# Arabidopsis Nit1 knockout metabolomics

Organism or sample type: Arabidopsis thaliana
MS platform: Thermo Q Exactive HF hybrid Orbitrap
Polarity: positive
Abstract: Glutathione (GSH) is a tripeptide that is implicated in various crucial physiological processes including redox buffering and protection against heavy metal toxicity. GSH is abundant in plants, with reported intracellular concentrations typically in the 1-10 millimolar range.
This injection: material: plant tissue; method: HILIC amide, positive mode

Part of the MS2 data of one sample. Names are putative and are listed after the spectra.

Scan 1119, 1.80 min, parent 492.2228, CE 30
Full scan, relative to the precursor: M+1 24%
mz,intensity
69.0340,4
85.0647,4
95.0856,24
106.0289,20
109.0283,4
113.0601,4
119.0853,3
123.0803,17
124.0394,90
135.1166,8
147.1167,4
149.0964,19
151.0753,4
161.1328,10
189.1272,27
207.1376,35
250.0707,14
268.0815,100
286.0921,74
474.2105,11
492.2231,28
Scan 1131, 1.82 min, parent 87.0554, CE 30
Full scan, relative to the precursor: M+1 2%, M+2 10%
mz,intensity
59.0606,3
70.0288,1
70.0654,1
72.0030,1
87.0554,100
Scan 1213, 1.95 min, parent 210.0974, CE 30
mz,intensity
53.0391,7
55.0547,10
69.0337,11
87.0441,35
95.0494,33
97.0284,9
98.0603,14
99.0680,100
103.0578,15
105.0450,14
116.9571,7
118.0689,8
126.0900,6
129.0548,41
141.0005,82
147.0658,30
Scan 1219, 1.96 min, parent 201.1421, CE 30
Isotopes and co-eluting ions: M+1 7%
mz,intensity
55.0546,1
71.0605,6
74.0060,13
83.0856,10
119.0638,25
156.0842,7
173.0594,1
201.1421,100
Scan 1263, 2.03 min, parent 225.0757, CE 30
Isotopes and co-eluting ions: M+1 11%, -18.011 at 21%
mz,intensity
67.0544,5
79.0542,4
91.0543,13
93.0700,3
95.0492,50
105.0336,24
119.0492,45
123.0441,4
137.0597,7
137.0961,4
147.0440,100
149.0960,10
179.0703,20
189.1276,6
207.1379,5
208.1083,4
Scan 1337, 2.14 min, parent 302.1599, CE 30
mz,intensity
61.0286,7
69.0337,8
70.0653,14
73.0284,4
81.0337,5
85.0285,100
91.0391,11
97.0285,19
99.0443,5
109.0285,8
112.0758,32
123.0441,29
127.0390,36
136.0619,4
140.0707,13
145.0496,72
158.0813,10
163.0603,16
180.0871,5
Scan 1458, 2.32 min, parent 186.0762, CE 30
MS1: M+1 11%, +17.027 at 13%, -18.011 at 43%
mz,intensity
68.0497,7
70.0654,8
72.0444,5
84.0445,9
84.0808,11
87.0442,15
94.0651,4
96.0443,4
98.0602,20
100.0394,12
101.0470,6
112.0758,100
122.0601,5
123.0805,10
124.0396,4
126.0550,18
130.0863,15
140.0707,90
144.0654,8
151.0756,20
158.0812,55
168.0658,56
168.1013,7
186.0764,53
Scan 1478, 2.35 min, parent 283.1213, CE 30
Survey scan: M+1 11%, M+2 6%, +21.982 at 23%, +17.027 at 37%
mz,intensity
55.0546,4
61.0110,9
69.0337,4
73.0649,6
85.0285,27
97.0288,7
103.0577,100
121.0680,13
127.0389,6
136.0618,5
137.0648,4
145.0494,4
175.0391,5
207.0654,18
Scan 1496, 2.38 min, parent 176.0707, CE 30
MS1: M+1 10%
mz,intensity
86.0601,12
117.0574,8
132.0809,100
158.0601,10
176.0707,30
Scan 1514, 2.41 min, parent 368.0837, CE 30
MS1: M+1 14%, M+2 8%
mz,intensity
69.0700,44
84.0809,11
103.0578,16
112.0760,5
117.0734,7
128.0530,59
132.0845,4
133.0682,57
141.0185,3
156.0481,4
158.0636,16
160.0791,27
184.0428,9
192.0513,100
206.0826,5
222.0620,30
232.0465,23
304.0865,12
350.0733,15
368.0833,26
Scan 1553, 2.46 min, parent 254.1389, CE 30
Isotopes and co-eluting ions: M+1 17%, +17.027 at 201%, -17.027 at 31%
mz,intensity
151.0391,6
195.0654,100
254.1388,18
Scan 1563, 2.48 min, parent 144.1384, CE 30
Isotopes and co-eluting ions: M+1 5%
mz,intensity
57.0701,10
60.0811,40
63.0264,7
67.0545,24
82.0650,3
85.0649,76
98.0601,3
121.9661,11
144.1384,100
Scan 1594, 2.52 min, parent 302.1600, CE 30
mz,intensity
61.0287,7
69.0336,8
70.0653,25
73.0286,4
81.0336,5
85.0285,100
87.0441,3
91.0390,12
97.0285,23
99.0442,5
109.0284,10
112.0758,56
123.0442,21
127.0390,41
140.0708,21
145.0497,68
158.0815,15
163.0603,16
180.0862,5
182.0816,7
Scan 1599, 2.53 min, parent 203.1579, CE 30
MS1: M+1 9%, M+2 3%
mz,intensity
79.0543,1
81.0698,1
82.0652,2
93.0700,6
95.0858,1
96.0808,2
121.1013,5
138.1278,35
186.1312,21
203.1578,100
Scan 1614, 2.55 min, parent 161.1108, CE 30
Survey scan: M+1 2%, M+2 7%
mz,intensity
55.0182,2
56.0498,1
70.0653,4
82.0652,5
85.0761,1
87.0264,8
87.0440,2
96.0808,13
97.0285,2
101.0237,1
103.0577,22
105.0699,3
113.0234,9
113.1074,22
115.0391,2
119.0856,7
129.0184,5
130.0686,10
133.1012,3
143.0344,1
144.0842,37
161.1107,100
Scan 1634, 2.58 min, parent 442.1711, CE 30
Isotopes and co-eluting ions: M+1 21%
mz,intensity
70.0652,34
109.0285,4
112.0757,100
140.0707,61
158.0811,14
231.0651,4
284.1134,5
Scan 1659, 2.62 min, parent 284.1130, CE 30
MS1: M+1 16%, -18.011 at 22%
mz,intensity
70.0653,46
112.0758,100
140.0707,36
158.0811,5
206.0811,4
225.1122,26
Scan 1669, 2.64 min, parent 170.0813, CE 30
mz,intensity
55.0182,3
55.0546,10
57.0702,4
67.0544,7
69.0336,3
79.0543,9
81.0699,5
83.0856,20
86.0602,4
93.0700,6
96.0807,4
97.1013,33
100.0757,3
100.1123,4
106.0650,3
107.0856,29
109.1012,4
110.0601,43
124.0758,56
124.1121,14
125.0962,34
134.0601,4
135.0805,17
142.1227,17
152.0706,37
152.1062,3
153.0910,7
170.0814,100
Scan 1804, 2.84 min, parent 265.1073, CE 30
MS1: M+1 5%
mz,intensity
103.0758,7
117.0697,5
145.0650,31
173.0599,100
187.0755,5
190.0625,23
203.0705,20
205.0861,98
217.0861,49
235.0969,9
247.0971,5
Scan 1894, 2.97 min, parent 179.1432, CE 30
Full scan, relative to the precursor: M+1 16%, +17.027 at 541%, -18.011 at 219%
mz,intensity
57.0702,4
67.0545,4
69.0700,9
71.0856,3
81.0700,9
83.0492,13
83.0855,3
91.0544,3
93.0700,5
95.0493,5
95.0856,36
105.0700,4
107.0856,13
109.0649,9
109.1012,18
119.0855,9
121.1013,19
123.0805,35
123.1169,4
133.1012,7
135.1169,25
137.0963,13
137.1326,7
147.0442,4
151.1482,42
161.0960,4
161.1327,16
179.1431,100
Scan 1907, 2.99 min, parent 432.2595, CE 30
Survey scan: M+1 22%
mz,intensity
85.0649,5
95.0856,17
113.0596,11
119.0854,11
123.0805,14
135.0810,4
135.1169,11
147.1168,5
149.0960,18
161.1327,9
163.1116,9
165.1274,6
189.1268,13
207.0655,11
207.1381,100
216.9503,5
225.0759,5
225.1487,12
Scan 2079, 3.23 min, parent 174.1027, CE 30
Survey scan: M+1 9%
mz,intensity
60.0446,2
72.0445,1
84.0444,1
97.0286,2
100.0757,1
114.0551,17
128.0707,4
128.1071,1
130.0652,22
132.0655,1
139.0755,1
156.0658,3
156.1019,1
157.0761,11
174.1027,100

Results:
1119 (492.2228): The ion is C25H34NO9+.
Assigned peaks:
  85.0647: C5H9O+
  95.0856: C7H11+
  106.0289: C6H4NO+
  109.0283: C6H5O2+
  113.0601: C6H9O2+
  123.0803: C8H11O+
  124.0394: C6H6NO2+
  135.1166: C10H15+
  149.0964: C10H13O+
  151.0753: C9H11O2+
  161.1328: C12H17+
  189.1272: C13H17O+
  207.1376: C13H19O2+
  250.0707: C12H12NO5+
  268.0815: C12H14NO6+
  286.0921: C12H16NO7+
  492.2231: C25H34NO9+ (precursor)
1131 (87.0554): Ion C3H7N2O+, likely [M+H]+ of C3H6N2O; structure open.
Assigned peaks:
  59.0606: C2H7N2+ (CO lost)
  70.0288: C3H4NO+ (NH3 lost)
  87.0554: C3H7N2O+ (precursor)
Structure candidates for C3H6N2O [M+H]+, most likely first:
  2-Imidazolidinone, O=C1NCCN1 (0.29)
  imidazolidin-4-one, O=C1CNCN1 (0.04)
  2-oxopropanimidamide, CC(=O)C(=N)N (0.04)
  none of these (0.63)
1213 (210.0974): The ion is C7H16NO6+.
Assigned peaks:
  53.0391: C4H5+
  55.0547: C4H7+
  69.0337: C4H5O+
  87.0441: C4H7O2+
  95.0494: C6H7O+
  97.0284: C5H5O2+
  129.0548: C6H9O3+ (CH7NO3 lost)
  147.0658: C6H11O4+ (CH5NO2 lost)
1219 (201.1421): Ion C10H21N2S+, likely [M+H]+ of C10H20N2S; structure open. Likely class: Organonitrogen compounds.
Assigned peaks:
  55.0546: C4H7+
  71.0605: C3H7N2+
  74.0060: C2H4NS+
  83.0856: C6H11+
  119.0638: C4H11N2S+ (C6H10 lost)
  156.0842: C8H14NS+ (C2H7N lost)
  201.1421: C10H21N2S+ (precursor)
Structure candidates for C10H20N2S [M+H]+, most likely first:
  CSC(=NC1CCCCC1)N(C)C (in silico) (0.20)
  none of these (0.80)
1263 (225.0757): Ion C11H13O5+, likely [M+H]+ of C11H12O5; structure open.
Assigned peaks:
  67.0544: C5H7+
  91.0543: C7H7+
  95.0492: C6H7O+
  105.0336: C7H5O+
  119.0492: C8H7O+
  137.0597: C8H9O2+ (C3H4O3 lost)
  147.0440: C9H7O2+ (C2H6O3 lost)
  179.0703: C10H11O3+ (CH2O2 lost)
1337 (302.1599): The ion is C14H24NO6+. Likely class: Organooxygen compounds.
Assigned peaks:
  61.0286: C2H5O2+
  69.0337: C4H5O+
  81.0337: C5H5O+
  85.0285: C4H5O2+
  91.0391: C3H7O3+
  97.0285: C5H5O2+
  99.0443: C5H7O2+
  109.0285: C6H5O2+
  123.0441: C7H7O2+
  127.0390: C6H7O3+
  145.0496: C6H9O4+
  158.0813: C7H12NO3+
  163.0603: C6H11O5+
  180.0871: C6H14NO5+
1458 (186.0762): The ion is C8H12NO4+.
Assigned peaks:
  68.0497: C4H6N+
  70.0654: C4H8N+
  72.0444: C3H6NO+
  84.0445: C4H6NO+
  84.0808: C5H10N+
  87.0442: C4H7O2+ (C4H5NO2 lost)
  98.0602: C5H8NO+ (C3H4O3 lost)
  100.0394: C4H6NO2+ (C4H6O2 lost)
  112.0758: C6H10NO+ (C2H2O3 lost)
  122.0601: C7H8NO+ (CH2O2 + H2O lost)
  126.0550: C6H8NO2+ (C2H4O2 lost)
  130.0863: C6H12NO2+ (C2O2 lost)
  140.0707: C7H10NO2+ (CH2O2 lost)
  144.0654: C6H10NO3+ (C2H2O lost)
  158.0812: C7H12NO3+ (CO lost)
  168.0658: C8H10NO3+ (H2O lost)
  186.0764: C8H12NO4+ (precursor)
1478 (283.1213): Ion C11H23O6S+, likely [M+H]+ of C11H22O6S; structure open.
Assigned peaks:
  55.0546: C4H7+
  61.0110: C2H5S+
  73.0649: C4H9O+
  85.0285: C4H5O2+
  97.0288: C5H5O2+
  103.0577: C5H11S+
  121.0680: C5H13OS+
  127.0389: C6H7O3+
Structure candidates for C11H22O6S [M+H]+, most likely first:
  CSCCCCOC1OC(CO)C(O)C(O)C1O (in silico) (0.12)
  none of these (0.88)
1496 (176.0707): The ion is C10H10NO2+. Likely class: Indoles and derivatives.
Assigned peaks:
  132.0809: C9H10N+ (CO2 lost)
  158.0601: C10H8NO+ (H2O lost)
  176.0707: C10H10NO2+ (precursor)
1514 (368.0837): Best ion formula, uncertain: C13H22NO7S2+.
Assigned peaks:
  69.0700: C5H9+
  84.0809: C5H10N+
  103.0578: C5H11S+
  112.0760: C6H10NO+
  117.0734: C6H13S+
  128.0530: C6H10NS+
  133.0682: C6H13OS+
  156.0481: C7H10NOS+
  158.0636: C7H12NOS+
  160.0791: C7H14NOS+
  184.0428: C8H10NO2S+
  192.0513: C7H14NOS2+
  232.0465: C9H14NO2S2+
  350.0733: C13H20NO6S2+ (H2O lost)
  368.0833: C13H22NO7S2+ (precursor)
1553 (254.1389): Ion C13H20NO4+, likely [M]+ of C13H20NO4; structure open.
Assigned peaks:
  151.0391: C8H7O3+
  195.0654: C10H11O4+ (C3H9N lost)
  254.1388: C13H20NO4+ (precursor)
Structure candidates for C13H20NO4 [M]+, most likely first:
  2-(4-hydroxy-3-methoxybenzoyl)oxyethyl-trimethylazanium, COc1cc(C(=O)OCC[N+](C)(C)C)ccc1O (in silico) (0.15)
  none of these (0.85)
1563 (144.1384): The ion is C8H18NO+.
Assigned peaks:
  57.0701: C4H9+ (C4H9NO lost)
  60.0811: C3H10N+ (C5H8O lost)
  67.0545: C5H7+ (C3H11NO lost)
  82.0650: C5H8N+ (C3H10O lost)
  85.0649: C5H9O+ (C3H9N lost)
  144.1384: C8H18NO+ (precursor)
Structure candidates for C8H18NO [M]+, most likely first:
  trimethyl(5-oxopentyl)azanium, C[N+](C)(C)CCCCC=O (0.10)
  N,N,N-trimethyl-N-(4-oxopentyl)ammonium, CC(=O)CCC[N+](C)(C)C (0.06)
  CC(CC=O)C[N+](C)(C)C (in silico) (0.03)
  none of these (0.81)
1594 (302.1600): The ion is C14H24NO6+.
Assigned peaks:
  61.0287: C2H5O2+
  69.0336: C4H5O+
  81.0336: C5H5O+
  85.0285: C4H5O2+
  91.0390: C3H7O3+
  97.0285: C5H5O2+
  99.0442: C5H7O2+
  109.0284: C6H5O2+
  123.0442: C7H7O2+
  127.0390: C6H7O3+
  145.0497: C6H9O4+
  158.0815: C7H12NO3+
  163.0603: C6H11O5+
  180.0862: C6H14NO5+
  182.0816: C9H12NO3+
1599 (203.1579): The ion is C10H23N2S+.
Assigned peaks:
  79.0543: C6H7+
  82.0652: C5H8N+
  93.0700: C7H9+
  96.0808: C6H10N+
  138.1278: C9H16N+ (CH7NS lost)
  186.1312: C10H20NS+ (NH3 lost)
  203.1578: C10H23N2S+ (precursor)
1614 (161.1108): Ion C7H17N2S+, likely [M+H]+ of C7H16N2S; structure open.
Assigned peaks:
  70.0653: C4H8N+ (C3H9NS lost)
  82.0652: C5H8N+ (C2H9NS lost)
  87.0264: C4H7S+ (C3H10N2 lost)
  96.0808: C6H10N+ (CH7NS lost)
  103.0577: C5H11S+ (C2H6N2 lost)
  113.1074: C6H13N2+ (CH4S lost)
  130.0686: C6H12NS+ (CH5N lost)
  144.0842: C7H14NS+ (NH3 lost)
  161.1107: C7H17N2S+ (precursor)
1634 (442.1711): The ion is C20H28NO10+. Likely class: Carboxylic acids and derivatives.
Assigned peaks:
  70.0652: C4H8N+
  109.0285: C6H5O2+
  112.0757: C6H10NO+
  140.0707: C7H10NO2+
  158.0811: C7H12NO3+
  231.0651: C13H11O4+
  284.1134: C13H18NO6+
1659 (284.1130): The ion is C13H18NO6+. Likely class: Carboxylic acids and derivatives.
Assigned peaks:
  70.0653: C4H8N+
  112.0758: C6H10NO+
  140.0707: C7H10NO2+
  158.0811: C7H12NO3+
  225.1122: C12H17O4+ (CHNO2 lost)
1669 (170.0813): The ion is C8H12NO3+.
Assigned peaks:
  55.0182: C3H3O+
  55.0546: C4H7+
  57.0702: C4H9+
  67.0544: C5H7+
  69.0336: C4H5O+
  79.0543: C6H7+ (C2H5NO3 lost)
  81.0699: C6H9+ (C2H3NO3 lost)
  83.0856: C6H11+ (C2HNO3 lost)
  86.0602: C4H8NO+ (C4H4O2 lost)
  93.0700: C7H9+ (CH3NO3 lost)
  96.0807: C6H10N+ (C2H2O3 lost)
  100.0757: C5H10NO+ (C3H2O2 lost)
  106.0650: C7H8N+ (CH2O2 + H2O lost)
  110.0601: C6H8NO+ (C2H4O2 lost)
  124.0758: C7H10NO+ (CH2O2 lost)
  134.0601: C8H8NO+ (2 H2O lost)
  152.0706: C8H10NO2+ (H2O lost)
  170.0814: C8H12NO3+ (precursor)
1804 (265.1073): The ion is C14H17O5+. Possibly formed in the source.
Assigned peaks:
  103.0758: C5H11O2+
  117.0697: C9H9+
  145.0650: C10H9O+
  173.0599: C11H9O2+ (C3H8O3 lost)
  187.0755: C12H11O2+ (C2H6O3 lost)
  190.0625: C11H10O3+•
  203.0705: C12H11O3+ (C2H6O2 lost)
  205.0861: C12H13O3+ (C2H4O2 lost)
  217.0861: C13H13O3+ (CH4O2 lost)
  235.0969: C13H15O4+ (CH2O lost)
  247.0971: C14H15O4+ (H2O lost)
1894 (179.1432): The ion is C12H19O+.
Assigned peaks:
  57.0702: C4H9+
  67.0545: C5H7+
  69.0700: C5H9+
  71.0856: C5H11+
  81.0700: C6H9+ (C6H10O lost)
  83.0492: C5H7O+ (C7H12 lost)
  83.0855: C6H11+ (C6H8O lost)
  91.0544: C7H7+ (C5H12O lost)
  93.0700: C7H9+ (C5H10O lost)
  95.0493: C6H7O+ (C6H12 lost)
  95.0856: C7H11+ (C5H8O lost)
  105.0700: C8H9+ (C4H10O lost)
  107.0856: C8H11+ (C4H8O lost)
  109.0649: C7H9O+ (C5H10 lost)
  109.1012: C8H13+ (C4H6O lost)
  119.0855: C9H11+ (C3H8O lost)
  121.1013: C9H13+ (C3H6O lost)
  123.0805: C8H11O+ (C4H8 lost)
  123.1169: C9H15+ (C3H4O lost)
  133.1012: C10H13+ (C2H6O lost)
  135.1169: C10H15+ (C2H4O lost)
  137.0963: C9H13O+ (C3H6 lost)
  137.1326: C10H17+ (C2H2O lost)
  151.1482: C11H19+ (CO lost)
  161.1327: C12H17+ (H2O lost)
  179.1431: C12H19O+ (precursor)
1907 (432.2595): Ion C21H38NO8+, likely [M+NH4]+ of C21H34O8; structure open.
Assigned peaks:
  85.0649: C5H9O+
  95.0856: C7H11+
  113.0596: C6H9O2+
  119.0854: C9H11+
  123.0805: C8H11O+
  135.1169: C10H15+
  147.1168: C11H15+
  149.0960: C10H13O+
  161.1327: C12H17+
  163.1116: C11H15O+
  165.1274: C11H17O+
  189.1268: C13H17O+
  207.0655: C11H11O4+
  207.1381: C13H19O2+
  225.0759: C11H13O5+
  225.1487: C13H21O3+
2079 (174.1027): Ion C10H12N3+, likely [M+H]+ of C10H11N3; structure open.
Assigned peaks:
  130.0652: C9H8N+ (CH4N2 lost)
  157.0761: C10H9N2+ (NH3 lost)
  174.1027: C10H12N3+ (precursor)
Structure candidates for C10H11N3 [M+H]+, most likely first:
  2-(1H-indol-3-yl)ethanimidamide, N=C(N)Cc1c[nH]c2ccccc12 (0.44)
  none of these (0.56)
